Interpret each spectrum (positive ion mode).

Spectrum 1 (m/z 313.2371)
[295.2264, 49%][C18H31O3+ (H2O lost)]  [279.2313, 42%]  [277.2158, 100%][C18H29O2+ (2 H2O lost)]  [179.1428, 80%][C12H19O+ (C6H14O3 lost)]  [121.1012, 59%][C9H13+ (C9H20O4 lost)]  [113.0962, 73%][C7H13O+]  [95.0858, 66%][C7H11+]  [93.0703, 39%][C7H9+]  [81.0703, 64%][C6H9+]  [57.0706, 64%][C4H9+]
Result: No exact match. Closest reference: FA 18:1;O2 ([M+H-H2O]+ 297.2424), shifted by +15.9949 (+O). That gives C18H33O4+. Treat the relationship as a lead only. tR 267 s.

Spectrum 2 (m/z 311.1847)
[269.1352, 13%]  [255.1224, 16%][C13H19O5+ (C4H8 lost)]  [238.1151, 14%]  [237.1117, 86%][C13H17O4+ (C4H10O lost)]  [210.1206, 11%]  [209.1169, 100%][C12H17O3+ (C5H10O2 lost)]  [155.1067, 8%][C9H15O2+ (C8H12O3 lost)]  [153.0543, 9%][C8H9O3+ (C9H18O2 lost)]  [95.0861, 7%][C7H11+]  [57.0706, 15%][C4H9+]
Result: Ion formula C17H27O5+; adduct and structure open. Confidence 0.99. tR 272 s.

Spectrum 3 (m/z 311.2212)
[277.2159, 51%]  [237.1117, 79%]  [209.1170, 100%][C12H17O3+ (C6H14O lost)]  [155.1065, 26%][C9H15O2+ (C9H16O2 lost)]  [141.1273, 25%][C9H17O+ (C9H14O3 lost)]  [127.1117, 30%][C8H15O+ (C10H16O3 lost)]  [95.0860, 29%][C7H11+]  [81.0704, 39%][C6H9+]  [71.0861, 46%][C5H11+]  [57.0706, 44%][C4H9+]
Result: Ion formula C18H31O4+; adduct and structure open. Confidence 0.99. tR 273 s.

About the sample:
Sample origin: Homo sapiens
MS platform: Q Exactive
Study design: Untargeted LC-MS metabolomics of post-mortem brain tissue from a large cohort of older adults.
Material: brain tissue
Study: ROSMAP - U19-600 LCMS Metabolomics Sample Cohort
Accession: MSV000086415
